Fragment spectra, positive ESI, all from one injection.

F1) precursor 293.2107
**>33%** 55.0548 [C4H7+], 67.0547 [C5H7+], 81.0702 [C6H9+], 83.0858 [C6H11+], 93.0701 [C7H9+], 95.0856 [C7H11+], 107.0856 [C8H11+], 109.1013 [C8H13+], 119.0856 [C9H11+], 123.0806 [C8H11O+], 151.1120 [C10H15O+], 163.1119 [C11H15O+], 275.2003 [C18H27O2+], 293.2111 [precursor]
**8-33%** 71.0859 [C5H11+], 99.0806 [C6H11O+], 105.0699 [C8H9+], 133.1012 [C10H13+], 145.1014 [C11H13+], 149.0965 [C10H13O+], 159.1169 [C12H15+], 257.1900 [C18H25O+]
Call: The ion is C18H29O3+. Likely class: Fatty Acyls. Elutes at 3.8 min.

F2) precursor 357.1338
**>33%** 71.0496 [C4H7O+], 81.0702 [C6H9+], 93.0700 [C7H9+], 95.0856 [C7H11+], 105.0700 [C8H9+], 107.0857 [C8H11+], 109.1012 [C8H13+], 119.0857 [C9H11+], 121.1012 [C9H13+], 125.0961 [C8H13O+], 133.1014 [C10H13+], 137.0598 [C8H9O2+], 147.1170 [C11H15+], 165.0547 [C9H9O3+], 289.0854 [C19H13O3+], 307.0961 [C19H15O4+], 321.1122 [C20H17O4+], 327.1230 [C19H19O5+], 339.1239 [C20H19O5+], 357.1342 [precursor]
**8-33%** 121.0650 [C8H9O+], 167.0703 [C9H11O3+]
Call: Best ion formula, uncertain: C20H21O6+. Elutes at 3.8 min.

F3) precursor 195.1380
**>33%** 67.0546 [C5H7+], 81.0701 [C6H9+], 93.0700 [C7H9+], 133.1013 [C10H13+], 135.1169 [C10H15+], 149.1326 [C11H17+], 195.1379 [precursor]
**8-33%** 55.0548 [C4H7+], 69.0703 [C5H9+], 79.0545 [C6H7+], 81.0337 [C5H5O+], 83.0857 [C6H11+], 91.0543 [C7H7+], 95.0856 [C7H11+], 97.0649 [C6H9O+], 105.0700 [C8H9+], 107.0856 [C8H11+], 117.0700 [C9H9+], 121.1013 [C9H13+], 131.0856 [C10H11+], 159.1170 [C12H15+], 177.1275 [C12H17O+]
Call: The ion is C12H19O2+. Elutes at 3.8 min.

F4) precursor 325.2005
**>33%** 81.0701 [C6H9+], 93.0700 [C7H9+], 95.0856 [C7H11+], 97.0649 [C6H9O+], 99.0804 [C6H11O+], 105.0699 [C8H9+], 107.0857 [C8H11+], 119.0857 [C9H11+], 121.0650 [C8H9O+], 123.0805 [C8H11O+], 151.0391 [C8H7O3+], 151.0754 [C9H11O2+], 163.0392 [C9H7O3+], 213.1635 [C16H21+], 231.1746 [C16H23O+], 289.1797 [C18H25O3+], 307.1893 [C18H27O4+], 325.1994 [precursor]
**8-33%** 91.0543 [C7H7+], 109.1014 [C8H13+], 133.1014 [C10H13+], 291.1953
Call: The ion is C18H29O5+. Elutes at 3.9 min.

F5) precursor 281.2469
**>33%** 67.0547 [C5H7+], 69.0704 [C5H9+], 71.0859 [C5H11+], 81.0702 [C6H9+], 93.0700 [C7H9+], 95.0857 [C7H11+], 99.0806 [C6H11O+], 109.1013 [C8H13+], 111.0806 [C7H11O+], 121.1014 [C9H13+], 281.2469 [precursor]
**8-33%** 55.0184 [C3H3O+], 55.0548 [C4H7+], 79.0546 [C6H7+], 83.0858 [C6H11+], 97.0650 [C6H9O+], 107.0857 [C8H11+], 123.1169 [C9H15+], 135.1170 [C10H15+], 139.1118 [C9H15O+], 165.1278 [C11H17O+], 263.2369 [C18H31O+]
Call: The ion is C18H33O2+. Elutes at 3.9 min.

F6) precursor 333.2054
**>33%** 67.0546 [C5H7+], 81.0701 [C6H9+], 95.0856 [C7H11+], 107.0856 [C8H11+], 109.1013 [C8H13+], 121.1013 [C9H13+], 123.1168 [C9H15+], 137.0598 [C8H9O2+], 163.1484 [C12H19+], 167.0704 [C9H11O3+], 199.1693 [C12H23O2+], 269.1897 [C19H25O+], 279.2317, 287.2003 [C19H27O2+], 315.1955 [C20H27O3+], 333.2051 [precursor]
**8-33%** 69.0702 [C5H9+], 83.0858 [C6H11+], 93.0700 [C7H9+], 99.0806 [C6H11O+], 173.1324 [C13H17+], 199.1481 [C15H19+]
Call: The ion is C20H29O4+. Elutes at 3.9 min.

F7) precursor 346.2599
**>33%** 121.0649 [C8H9O+]
**8-33%** 67.0546 [C5H7+], 69.0702 [C5H9+], 79.0545 [C6H7+], 81.0701 [C6H9+], 93.0700 [C7H9+], 95.0856 [C7H11+], 97.1012 [C7H13+], 107.0856 [C8H11+], 109.1013 [C8H13+], 121.1012 [C9H13+], 122.0683, 125.0961 [C8H13O+], 133.1012 [C10H13+], 139.1118 [C9H15O+], 147.1168 [C11H15+], 173.1173 [C9H17O3+], 275.2003 [C18H27O2+], 293.2108 [C18H29O3+], 329.1747
**<8%** 55.0548 [C4H7+], 83.0857 [C6H11+]
Call: Likely formula C18H32O5 ([M+NH4]+, ion C18H36NO5+). Elutes at 3.9 min.

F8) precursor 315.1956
**>33%** 251.1794 [C19H23+], 269.1898 [C19H25O+], 297.1844 [C20H25O2+], 315.1953 [precursor]
**8-33%** 59.0496 [C3H7O+], 157.1013 [C12H13+], 195.1169 [C15H15+], 211.1482 [C16H19+], 270.1931, 298.1878
**<8%** 95.0855 [C7H11+], 131.0856 [C10H11+], 145.1012 [C11H13+], 155.0856 [C12H11+], 169.1014 [C13H13+], 171.1170 [C13H15+], 175.1119 [C12H15O+], 183.1169 [C14H15+], 252.1829
Call: The ion is C20H27O3+. Likely class: Prenol lipids. Elutes at 3.9 min.

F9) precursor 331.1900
**>33%** 203.1067 [C13H15O2+], 331.1901 [precursor]
**8-33%** 59.0496 [C3H7O+], 204.1102, 251.1792 [C19H23+], 297.1843, 315.1953
**<8%** 145.0648 [C10H9O+], 171.0805 [C12H11O+], 215.1070 [C14H15O2+], 227.1431 [C16H19O+], 267.1742 [C19H23O+], 269.1897 [C19H25O+], 285.1843 [C19H25O2+], 313.1791 [C20H25O3+]
Call: The ion is C20H27O4+. Likely class: Prenol lipids. Elutes at 4.0 min.

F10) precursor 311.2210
**>33%** 67.0547 [C5H7+], 81.0701 [C6H9+], 83.0858 [C6H11+], 93.0700 [C7H9+], 95.0856 [C7H11+], 107.0856 [C8H11+], 121.1013 [C9H13+], 125.0963 [C8H13O+], 275.2004 [C18H27O2+], 293.2108 [C18H29O3+]
**8-33%** 69.0703 [C5H9+], 71.0859 [C5H11+], 79.0545 [C6H7+], 97.0650 [C6H9O+], 97.1012 [C7H13+], 99.0806 [C6H11O+], 109.1013 [C8H13+], 111.0806 [C7H11O+], 123.0804 [C8H11O+], 133.1013 [C10H13+], 135.1170 [C10H15+], 271.1307
Call: The ion is C18H31O4+. Elutes at 4.0 min.

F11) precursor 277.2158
**>33%** 93.0700 [C7H9+], 121.1013 [C9H13+], 135.1169 [C10H15+], 277.2157 [precursor]
**8-33%** 67.0547 [C5H7+], 69.0703 [C5H9+], 79.0545 [C6H7+], 81.0701 [C6H9+], 91.0543 [C7H7+], 95.0856 [C7H11+], 105.0700 [C8H9+], 107.0856 [C8H11+], 109.1013 [C8H13+], 119.0857 [C9H11+], 133.1013 [C10H13+], 136.1203, 147.1169 [C11H15+], 149.1326 [C11H17+], 161.1326 [C12H17+], 259.2055 [C18H27O+]
**<8%** 83.0858 [C6H11+], 241.1958 [C18H25+]
Call: The ion is C18H29O2+. Likely class: Fatty Acyls. Elutes at 4.1 min.

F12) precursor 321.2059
**>33%** 99.0806 [C6H11O+], 127.0755 [C7H11O2+], 171.1169 [C13H15+], 177.1277 [C12H17O+], 257.1902 [C18H25O+], 275.2007 [C18H27O2+], 321.2054 [precursor]
**8-33%** 81.0702 [C6H9+], 85.0650 [C5H9O+], 93.0700 [C7H9+], 95.0856 [C7H11+], 107.0856 [C8H11+], 145.1016 [C11H13+], 147.1170 [C11H15+], 149.0962 [C10H13O+], 149.1326 [C11H17+], 161.1329 [C12H17+], 187.1483 [C14H19+], 189.1275 [C13H17O+], 229.1951 [C17H25+], 258.1931, 303.1948 [C19H27O3+]
Call: Likely formula C19H28O4 ([M+H]+, ion C19H29O4+). Elutes at 4.1 min.

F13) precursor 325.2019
**>33%** 71.0859 [C5H11+], 95.0856 [C7H11+], 99.0805 [C6H11O+], 105.0700 [C8H9+], 123.0804 [C8H11O+], 151.0756 [C9H11O2+], 169.0861 [C9H13O3+], 177.1274 [C12H17O+], 191.1068 [C12H15O2+], 209.1175 [C12H17O3+], 289.1794 [C18H25O3+], 307.1901 [C18H27O4+]
**8-33%** 79.0545 [C6H7+], 81.0701 [C6H9+], 91.0542 [C7H7+], 93.0699 [C7H9+], 97.0650 [C6H9O+], 107.0492 [C7H7O+], 107.0857 [C8H11+], 121.0649 [C8H9O+], 145.1013 [C11H13+], 163.1120 [C11H15O+]
Call: The ion is C18H29O5+. Elutes at 4.1 min.

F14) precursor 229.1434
**>33%** 81.0337 [C5H5O+], 83.0857 [C6H11+], 193.1224 [C12H17O2+], 211.1330 [C12H19O3+]
**8-33%** 55.0548 [C4H7+], 67.0546 [C5H7+], 81.0701 [C6H9+], 83.0494 [C5H7O+], 91.0544 [C7H7+], 95.0492 [C6H7O+], 95.0856 [C7H11+], 97.1013 [C7H13+], 109.1013 [C8H13+], 111.0805 [C7H11O+], 119.0856 [C9H11+], 133.1013 [C10H13+], 147.1169 [C11H15+], 157.1013 [C12H13+], 175.1120 [C12H15O+], 175.1483, 194.1257, 212.1365
Call: The ion is C12H21O4+. Elutes at 4.1 min.

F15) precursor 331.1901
**>33%** 121.0649 [C8H9O+], 267.1742 [C19H23O+], 331.1898 [precursor]
**8-33%** 81.0701 [C6H9+], 93.0700 [C7H9+], 95.0857 [C7H11+], 109.1013 [C8H13+], 122.0681, 133.1012 [C10H13+], 173.1175 [C9H17O3+], 183.1170 [C14H15+], 197.1324 [C15H17+], 203.1068 [C13H15O2+], 225.1280 [C16H17O+], 225.1636 [C17H21+], 239.1797 [C18H23+], 268.1776, 277.2160, 285.1845 [C19H25O2+], 295.1679 [C20H23O2+], 313.1795 [C20H25O3+]
**<8%** 187.1118 [C13H15O+]
Call: The ion is C20H27O4+. Elutes at 4.1 min.

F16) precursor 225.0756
**>33%** 139.0391 [C7H7O3+]
**8-33%** 95.0492 [C6H7O+], 140.0423, 185.1012, 194.1064
**<8%** 56.9653, 67.0546 [C5H7+], 81.0701 [C6H9+], 109.1013 [C8H13+], 127.0754 [C7H11O2+], 176.0958, 183.0652 [C9H11O4+], 184.0935, 193.0499 [C10H9O4+], 193.0987, 225.0760 [precursor]
Call: The ion is C11H13O5+. Elutes at 4.1 min.

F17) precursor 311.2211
**>33%** 95.0856 [C7H11+], 111.0805 [C7H11O+], 275.2003 [C18H27O2+], 293.2108 [C18H29O3+]
**8-33%** 55.0184 [C3H3O+], 55.0548 [C4H7+], 67.0546 [C5H7+], 71.0859 [C5H11+], 81.0701 [C6H9+], 83.0857 [C6H11+], 85.0286 [C4H5O2+], 91.0543 [C7H7+], 93.0700 [C7H9+], 99.0805 [C6H11O+], 109.1012 [C8H13+], 125.0962 [C8H13O+], 137.0962 [C9H13O+], 139.1118 [C9H15O+], 151.1119 [C10H15O+], 163.1118 [C11H15O+], 227.1071, 294.2143
Call: The ion is C18H31O4+. Elutes at 4.2 min.

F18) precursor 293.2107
**>33%** 151.1119 [C10H15O+], 275.2002 [C18H27O2+], 293.2105 [precursor]
**8-33%** 67.0546 [C5H7+], 71.0859 [C5H11+], 81.0701 [C6H9+], 91.0544 [C7H7+], 93.0700 [C7H9+], 95.0493 [C6H7O+], 95.0856 [C7H11+], 99.0805 [C6H11O+], 105.0700 [C8H9+], 107.0856 [C8H11+], 109.1013 [C8H13+], 119.0857 [C9H11+], 131.0857 [C10H11+], 133.1013 [C10H13+], 147.1170 [C11H15+], 149.0962 [C10H13O+], 159.1167 [C12H15+], 163.1120 [C11H15O+], 276.2033
Call: The ion is C18H29O3+. Elutes at 4.2 min.

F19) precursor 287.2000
**>33%** 59.0497 [C3H7O+], 81.0701 [C6H9+], 93.0699 [C7H9+], 95.0857 [C7H11+], 287.2003 [precursor]
**8-33%** 67.0546 [C5H7+], 69.0703 [C5H9+], 85.0650 [C5H9O+], 91.0543 [C7H7+], 107.0858 [C8H11+], 109.1013 [C8H13+], 119.0855 [C9H11+], 121.0647 [C8H9O+], 121.1011 [C9H13+], 131.0856 [C10H11+], 133.1014 [C10H13+], 135.1169 [C10H15+], 149.1326 [C11H17+], 159.1168 [C12H15+], 185.1328 [C14H17+], 241.1958 [C18H25+], 269.1899 [C19H25O+]
Call: The ion is C19H27O2+. Elutes at 4.2 min.

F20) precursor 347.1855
**>33%** 187.0754 [C12H11O2+], 219.1018 [C13H15O3+], 315.1584 [C19H23O4+], 347.1855 [precursor]
**8-33%** 121.0648 [C8H9O+], 186.1040 [C13H14O+•], 220.1052, 269.1535 [C18H21O2+], 297.1844, 316.1624
**<8%** 75.0443 [C3H7O2+], 81.0701 [C6H9+], 188.0788, 231.1017 [C14H15O3+], 285.1844 [C19H25O2+], 295.2260, 301.1790 [C19H25O3+], 329.1745 [C20H25O4+], 330.1798, 331.1899
Call: The ion is C20H27O5+. Elutes at 4.2 min.

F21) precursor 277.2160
**>33%** 93.0700 [C7H9+], 135.1169 [C10H15+], 277.2161 [precursor]
**8-33%** 55.0548 [C4H7+], 57.0704 [C4H9+], 67.0547 [C5H7+], 79.0545 [C6H7+], 81.0701 [C6H9+], 85.0649 [C5H9O+], 91.0544 [C7H7+], 95.0856 [C7H11+], 105.0701 [C8H9+], 107.0855 [C8H11+], 109.1012 [C8H13+], 119.0856 [C9H11+], 121.1014 [C9H13+], 133.1012 [C10H13+], 137.0962 [C9H13O+], 147.1170 [C11H15+], 149.1326 [C11H17+], 259.2054 [C18H27O+]
**<8%** 69.0701 [C5H9+]
Call: The ion is C18H29O2+. Elutes at 4.2 min.

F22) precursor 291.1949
**>33%** 121.0649 [C8H9O+], 273.1845 [C18H25O2+], 291.1946 [precursor]
**8-33%** 55.0548 [C4H7+], 67.0547 [C5H7+], 79.0545 [C6H7+], 81.0701 [C6H9+], 91.0545 [C7H7+], 93.0701 [C7H9+], 95.0858 [C7H11+], 105.0700 [C8H9+], 107.0856 [C8H11+], 109.0649 [C7H9O+], 117.0699 [C9H9+], 119.0856 [C9H11+], 121.1012 [C9H13+], 122.0682, 131.0855 [C10H11+], 133.1010 [C10H13+], 135.0804 [C9H11O+], 145.1013 [C11H13+], 147.0808 [C10H11O+]
Call: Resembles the [M+H-2H2O]+ spectrum of FA 18:2;O3 (m/z 293.2111); the precursor differs by -H2. Ion formula C18H27O3+. Treat the relationship as a lead only. Elutes at 4.3 min.

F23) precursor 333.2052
**>33%** 269.1897 [C19H25O+], 333.2042 [precursor]
**8-33%** 81.0701 [C6H9+], 93.0699 [C7H9+], 95.0856 [C7H11+], 107.0856 [C8H11+], 109.1013 [C8H13+], 121.0649 [C8H9O+], 121.1014 [C9H13+], 167.1070 [C10H15O2+], 173.1326 [C13H17+], 241.1951 [C18H25+], 251.1795 [C19H23+], 257.1901 [C18H25O+], 287.2001 [C19H27O2+], 303.1953 [C19H27O3+], 315.1952 [C20H27O3+]
**<8%** 133.1012 [C10H13+], 149.0963 [C10H13O+], 159.1168 [C12H15+], 270.1930, 288.2045
Call: The ion is C20H29O4+. Elutes at 4.3 min.

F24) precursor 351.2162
**>33%** 167.1068 [C10H15O2+], 287.2001 [C19H27O2+], 351.2147 [precursor]
**8-33%** 95.0856 [C7H11+], 107.0856 [C8H11+], 121.1013 [C9H13+], 139.1120 [C9H15O+], 173.1325 [C13H17+], 233.1540 [C15H21O2+], 243.2108 [C18H27+], 269.1895 [C19H25O+], 288.2039, 305.2105 [C19H29O3+], 333.2058 [C20H29O4+]
**<8%** 81.0701 [C6H9+], 133.1009 [C10H13+], 149.0962 [C10H13O+], 168.1101, 241.1956 [C18H25+], 259.2058 [C18H27O+], 289.2157 [C19H29O2+], 334.2094
Call: The ion is C20H31O5+. Elutes at 4.3 min.

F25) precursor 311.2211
**>33%** 67.0546 [C5H7+], 81.0701 [C6H9+], 93.0700 [C7H9+], 95.0856 [C7H11+], 97.1012 [C7H13+], 99.0805 [C6H11O+], 107.0856 [C8H11+], 125.0962 [C8H13O+], 275.2002 [C18H27O2+], 293.2108 [C18H29O3+]
**8-33%** 55.0548 [C4H7+], 79.0545 [C6H7+], 83.0858 [C6H11+], 91.0544 [C7H7+], 105.0700 [C8H9+], 109.1013 [C8H13+], 121.1013 [C9H13+], 131.0856 [C10H11+], 133.1014 [C10H13+], 149.0962 [C10H13O+], 189.1121 [C9H17O4+], 276.2039
Call: The ion is C18H31O4+. Elutes at 4.4 min.

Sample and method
Mass spectrometer: Q Exactive
Material: bedding
Run type: medium control
Dataset: ONR RatStudy
Repository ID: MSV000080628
